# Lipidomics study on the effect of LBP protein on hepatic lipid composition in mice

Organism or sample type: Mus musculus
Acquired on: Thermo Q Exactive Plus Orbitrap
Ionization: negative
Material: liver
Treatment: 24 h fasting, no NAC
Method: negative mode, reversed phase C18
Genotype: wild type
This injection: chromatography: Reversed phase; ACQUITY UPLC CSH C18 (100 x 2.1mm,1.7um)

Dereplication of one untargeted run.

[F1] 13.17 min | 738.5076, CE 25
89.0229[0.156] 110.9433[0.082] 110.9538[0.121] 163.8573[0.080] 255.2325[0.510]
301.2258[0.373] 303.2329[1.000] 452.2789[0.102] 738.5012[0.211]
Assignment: Likely formula C41H74NO8P ([M-H]-, ion C41H73NO8P-). Class: Glycerophospholipids. (p = 0.98).
Peaks:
738.5012 C41H73NO8P- (precursor)
452.2789 C21H43NO7P-
303.2329 C20H31O2-
255.2325 C16H31O2-

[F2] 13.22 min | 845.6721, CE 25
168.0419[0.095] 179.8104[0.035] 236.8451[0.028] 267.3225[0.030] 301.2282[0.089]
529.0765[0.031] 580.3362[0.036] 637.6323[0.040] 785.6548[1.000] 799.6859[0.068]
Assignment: Ion formula C47H94N2O8P-; adduct and structure open. (p = 0.91).
Peaks:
785.6548 C45H90N2O6P-
301.2282 C19H29N2O-

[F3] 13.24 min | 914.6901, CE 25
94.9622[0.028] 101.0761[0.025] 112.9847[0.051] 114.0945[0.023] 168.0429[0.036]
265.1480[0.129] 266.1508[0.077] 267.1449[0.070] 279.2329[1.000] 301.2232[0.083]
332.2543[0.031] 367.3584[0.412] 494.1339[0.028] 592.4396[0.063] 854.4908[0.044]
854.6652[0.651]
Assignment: Likely formula C50H96NO8P ([M+HCOO]-, ion C51H97NO10P-). (p = 0.97).
Peaks:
854.6652 C49H93NO8P-
367.3584 C24H47O2-
279.2329 C18H31O2-
267.1449 C11H23O7-

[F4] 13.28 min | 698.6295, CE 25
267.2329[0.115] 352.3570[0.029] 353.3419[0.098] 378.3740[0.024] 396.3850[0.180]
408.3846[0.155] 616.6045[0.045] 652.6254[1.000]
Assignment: Ion formula C42H84NO6-; adduct and structure open. (p = 1.00).
Peaks:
652.6254 C41H82NO4-
616.6045 C41H78NO2-
408.3846 C26H50NO2-
396.3850 C25H50NO2-
353.3419 C23H45O2-
267.2329 C17H31O2-

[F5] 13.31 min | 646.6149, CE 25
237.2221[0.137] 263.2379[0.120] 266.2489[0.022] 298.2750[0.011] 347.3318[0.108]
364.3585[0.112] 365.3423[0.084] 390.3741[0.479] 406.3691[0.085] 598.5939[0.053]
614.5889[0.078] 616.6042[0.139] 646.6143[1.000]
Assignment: Ion formula C42H80NO3-; adduct and structure open. (p = 1.00).
Peaks:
646.6143 C42H80NO3- (precursor)
616.6042 C41H78NO2-
614.5889 C41H76NO2-
598.5939 C41H76NO-
406.3691 C26H48NO2-
390.3741 C26H48NO-
365.3423 C24H45O2-
364.3585 C24H46NO-
347.3318 C24H43O-
266.2489 C17H32NO-
263.2379 C18H31O-
237.2221 C16H29O-

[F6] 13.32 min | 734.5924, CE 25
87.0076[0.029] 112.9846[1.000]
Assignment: Ion formula C42H81NNaO7-; adduct and structure open. Another ion of the same compound would help confirm this. (p = 0.97).
Peaks:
112.9846 C2H2NaO4-

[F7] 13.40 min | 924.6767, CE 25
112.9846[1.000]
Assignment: Ion formula C50H95NNaO12-; adduct and structure open. Another ion of the same compound would help confirm this. (p = 0.97).
Peaks:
112.9846 C2H2NaO4-

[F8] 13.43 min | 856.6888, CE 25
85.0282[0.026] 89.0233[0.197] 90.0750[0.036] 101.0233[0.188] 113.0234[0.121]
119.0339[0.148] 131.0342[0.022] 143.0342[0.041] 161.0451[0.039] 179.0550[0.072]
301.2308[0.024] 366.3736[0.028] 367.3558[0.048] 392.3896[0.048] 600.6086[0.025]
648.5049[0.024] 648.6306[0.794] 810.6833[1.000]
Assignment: Ion formula C49H94NO10-; adduct and structure open. (p = 0.99).
Peaks:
810.6833 C48H92NO8-
648.6306 C42H82NO3-
392.3896 C26H50NO-
179.0550 C6H11O6-
143.0342 C6H7O4-
119.0339 C4H7O4-
113.0234 C5H5O3-

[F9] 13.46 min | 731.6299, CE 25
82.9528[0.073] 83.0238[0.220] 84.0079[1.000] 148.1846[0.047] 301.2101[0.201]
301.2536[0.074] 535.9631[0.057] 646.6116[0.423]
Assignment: Unassigned.

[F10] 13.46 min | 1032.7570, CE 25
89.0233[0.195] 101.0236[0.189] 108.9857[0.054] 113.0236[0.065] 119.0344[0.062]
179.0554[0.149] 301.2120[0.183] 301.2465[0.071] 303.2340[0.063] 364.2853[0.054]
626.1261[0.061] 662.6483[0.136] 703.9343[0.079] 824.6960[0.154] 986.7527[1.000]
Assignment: Ion formula C56H106NO15-; adduct and structure open. Class: Sphingolipids. (p = 0.98).
Peaks:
986.7527 C55H104NO13-
824.6960 C49H94NO8-
364.2853 C22H38NO3-
179.0554 C6H11O6-
119.0344 C4H7O4-
113.0236 C5H5O3-
101.0236 C4H5O3-

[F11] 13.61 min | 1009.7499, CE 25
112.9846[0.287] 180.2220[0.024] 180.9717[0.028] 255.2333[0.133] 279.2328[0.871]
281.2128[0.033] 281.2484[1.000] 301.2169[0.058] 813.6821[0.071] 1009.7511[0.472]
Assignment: Likely formula C58H107O11P ([M-H]-, ion C58H106O11P-). (p = 0.95).
Chance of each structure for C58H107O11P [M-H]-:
CCCCCC=CCC=CCCCCCCCC(=O)OC(COC(=O)CCCCCCCC=CCCCCCCCC)COP(=O)(O)OCC(CO)OC(=O)CCCCCCCCCCCCCCC, p=0.30
CCCCCC=CCC=CCCCCCCCC(=O)OC(CO)COP(=O)(O)OCC(COC(=O)CCCCCCCCCCCCCCC)OC(=O)CCCCCCCC=CCCCCCCCC (in silico), p=0.07
something else, p=0.63
Peaks:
1009.7511 C58H106O11P- (precursor)
301.2169 C20H29O2-
281.2484 C18H33O2-
279.2328 C18H31O2-
255.2333 C16H31O2-

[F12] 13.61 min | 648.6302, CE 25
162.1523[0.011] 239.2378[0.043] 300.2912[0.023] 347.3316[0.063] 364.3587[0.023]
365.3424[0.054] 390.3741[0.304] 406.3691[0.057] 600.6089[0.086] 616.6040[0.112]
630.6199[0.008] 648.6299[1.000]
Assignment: Ion formula C42H82NO3-; adduct and structure open. Class: Sphingolipids. (p = 1.00).
Peaks:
648.6299 C42H82NO3- (precursor)
616.6040 C41H78NO2-
600.6089 C41H78NO-
406.3691 C26H48NO2-
390.3741 C26H48NO-
365.3424 C24H45O2-
364.3587 C24H46NO-
347.3316 C24H43O-
300.2912 C18H38NO2-
239.2378 C16H31O-

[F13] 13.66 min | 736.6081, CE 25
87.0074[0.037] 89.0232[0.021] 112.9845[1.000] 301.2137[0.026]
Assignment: Ion formula C42H83NNaO7-; adduct and structure open. Another ion of the same compound would help confirm this. (p = 0.95).
Peaks:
112.9845 C2H2NaO4-

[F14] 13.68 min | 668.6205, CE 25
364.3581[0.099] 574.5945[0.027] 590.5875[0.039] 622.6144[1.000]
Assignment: Ion formula C41H82NO5-; adduct and structure open. (p = 1.00).
Peaks:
622.6144 C40H80NO3-
364.3581 C24H46NO-

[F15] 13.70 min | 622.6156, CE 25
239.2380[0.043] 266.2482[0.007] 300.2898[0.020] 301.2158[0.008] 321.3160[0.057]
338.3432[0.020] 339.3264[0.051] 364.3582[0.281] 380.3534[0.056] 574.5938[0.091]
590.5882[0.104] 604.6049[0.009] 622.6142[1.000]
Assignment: Ion formula C40H80NO3-; adduct and structure open. (p = 1.00) Possibly an in-source product of F14.
Peaks:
622.6142 C40H80NO3- (precursor)
590.5882 C39H76NO2-
574.5938 C39H76NO-
380.3534 C24H46NO2-
364.3582 C24H46NO-
339.3264 C22H43O2-
338.3432 C22H44NO-
321.3160 C22H41O-
300.2898 C18H38NO2-
239.2380 C16H31O-

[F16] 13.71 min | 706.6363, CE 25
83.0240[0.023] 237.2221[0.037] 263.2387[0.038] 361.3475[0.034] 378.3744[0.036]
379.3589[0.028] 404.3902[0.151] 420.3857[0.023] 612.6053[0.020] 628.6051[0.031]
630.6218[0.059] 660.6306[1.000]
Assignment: Ion formula C44H84NO5-; adduct and structure open. Class: Sphingolipids. (p = 1.00).
Peaks:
660.6306 C43H82NO3-
404.3902 C27H50NO-

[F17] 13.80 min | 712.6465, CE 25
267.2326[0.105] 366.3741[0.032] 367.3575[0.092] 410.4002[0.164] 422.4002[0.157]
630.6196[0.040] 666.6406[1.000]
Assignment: Ion formula C43H86NO6-; adduct and structure open. Class: Sphingolipids. (p = 1.00).
Peaks:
666.6406 C42H84NO4-
422.4002 C27H52NO2-
410.4002 C26H52NO2-
367.3575 C24H47O2-
267.2326 C17H31O2-

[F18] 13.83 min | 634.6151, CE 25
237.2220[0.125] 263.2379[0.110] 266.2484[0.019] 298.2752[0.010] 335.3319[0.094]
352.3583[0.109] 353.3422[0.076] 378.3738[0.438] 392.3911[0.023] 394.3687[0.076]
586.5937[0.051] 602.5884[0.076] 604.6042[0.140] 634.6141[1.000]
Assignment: Ion formula C41H80NO3-; adduct and structure open. (p = 1.00).
Peaks:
634.6141 C41H80NO3- (precursor)
604.6042 C40H78NO2-
602.5884 C40H76NO2-
586.5937 C40H76NO-
394.3687 C25H48NO2-
378.3738 C25H48NO-
353.3422 C23H45O2-
352.3583 C23H46NO-
335.3319 C23H43O-
266.2484 C17H32NO-
263.2379 C18H31O-
237.2220 C16H29O-

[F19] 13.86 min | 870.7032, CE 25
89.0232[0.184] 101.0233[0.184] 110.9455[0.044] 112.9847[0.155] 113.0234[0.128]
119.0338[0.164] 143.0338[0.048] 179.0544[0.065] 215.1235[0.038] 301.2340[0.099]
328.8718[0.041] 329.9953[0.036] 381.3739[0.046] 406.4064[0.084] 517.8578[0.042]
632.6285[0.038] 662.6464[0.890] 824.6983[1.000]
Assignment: Ion formula C50H96NO10-; adduct and structure open. (p = 0.99).
Peaks:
824.6983 C49H94NO8-
662.6464 C43H84NO3-
381.3739 C25H49O2-
113.0234 C5H5O3-

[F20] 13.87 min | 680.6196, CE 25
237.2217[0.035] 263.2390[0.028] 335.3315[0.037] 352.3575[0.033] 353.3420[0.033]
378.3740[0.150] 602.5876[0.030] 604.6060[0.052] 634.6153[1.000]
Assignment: Ion formula C42H82NO5-; adduct and structure open. Class: Sphingolipids. (p = 1.00).
Peaks:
634.6153 C41H80NO3-
378.3740 C25H48NO-

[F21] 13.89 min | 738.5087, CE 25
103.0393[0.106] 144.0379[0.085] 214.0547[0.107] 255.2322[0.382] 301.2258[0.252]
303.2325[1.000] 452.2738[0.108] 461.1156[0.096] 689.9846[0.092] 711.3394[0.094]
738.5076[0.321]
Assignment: Likely formula C41H74NO8P ([M-H]-, ion C41H73NO8P-). Class: Glycerophospholipids. (p = 0.95).
Peaks:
738.5076 C41H73NO8P- (precursor)
303.2325 C20H31O2-
255.2322 C16H31O2-
103.0393 C4H7O3-

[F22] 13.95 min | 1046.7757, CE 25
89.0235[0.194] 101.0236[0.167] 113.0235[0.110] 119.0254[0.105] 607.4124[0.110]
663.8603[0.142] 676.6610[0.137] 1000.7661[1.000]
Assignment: Likely formula C56H107NO13 ([M+HCOO]-, ion C57H108NO15-). (p = 0.92).
Peaks:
1000.7661 C56H106NO13-
676.6610 C44H86NO3-
113.0235 C5H5O3-
101.0236 C4H5O3-
89.0235 C3H5O3-

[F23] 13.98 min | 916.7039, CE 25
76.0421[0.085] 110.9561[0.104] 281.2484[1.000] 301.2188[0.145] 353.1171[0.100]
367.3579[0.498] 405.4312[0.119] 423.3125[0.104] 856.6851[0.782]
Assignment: Ion formula C51H99NO10P-; adduct and structure open. (p = 0.99).
Peaks:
423.3125 C25H43O5-
367.3579 C24H47O2-
281.2484 C18H33O2-

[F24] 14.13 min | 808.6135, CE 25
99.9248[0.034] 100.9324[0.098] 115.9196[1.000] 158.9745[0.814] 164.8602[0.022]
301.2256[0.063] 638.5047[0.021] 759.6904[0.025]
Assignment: No annotation.

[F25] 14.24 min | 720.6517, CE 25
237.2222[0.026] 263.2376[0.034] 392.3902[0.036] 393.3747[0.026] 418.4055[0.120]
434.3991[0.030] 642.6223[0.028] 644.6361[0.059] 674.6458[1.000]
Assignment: Ion formula C45H86NO5-; adduct and structure open. Class: Sphingolipids. (p = 1.00).
Peaks:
674.6458 C44H84NO3-
644.6361 C43H82NO2-
418.4055 C28H52NO-

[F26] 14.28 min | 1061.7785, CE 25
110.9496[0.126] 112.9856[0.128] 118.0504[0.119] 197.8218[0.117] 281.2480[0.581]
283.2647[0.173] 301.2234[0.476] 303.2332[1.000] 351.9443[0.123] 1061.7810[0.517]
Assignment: No confident match or formula.

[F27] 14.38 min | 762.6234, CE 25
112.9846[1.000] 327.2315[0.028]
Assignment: Ion formula C44H85NNaO7-; adduct and structure open. Another ion of the same compound would help confirm this. (p = 0.96).
Peaks:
112.9846 C2H2NaO4-

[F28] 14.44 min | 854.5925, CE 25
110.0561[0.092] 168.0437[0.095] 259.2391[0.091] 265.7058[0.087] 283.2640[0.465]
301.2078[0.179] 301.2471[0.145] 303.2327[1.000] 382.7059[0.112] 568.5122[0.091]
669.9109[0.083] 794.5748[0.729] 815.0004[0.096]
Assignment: Likely formula C46H84NO8P ([M+HCOO]-, ion C47H85NO10P-). (p = 0.94).
Peaks:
303.2327 C20H31O2-
283.2640 C18H35O2-
168.0437 C4H11NO4P-

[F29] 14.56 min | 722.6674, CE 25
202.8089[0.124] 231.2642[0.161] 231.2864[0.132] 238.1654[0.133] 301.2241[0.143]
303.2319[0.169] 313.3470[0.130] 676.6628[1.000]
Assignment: Ion formula C45H88NO5-; adduct and structure open. Class: Sphingolipids. (p = 0.95).
Peaks:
676.6628 C44H86NO3-
313.3470 C21H45O-
303.2319 C20H31O2-
238.1654 C10H24NO5-
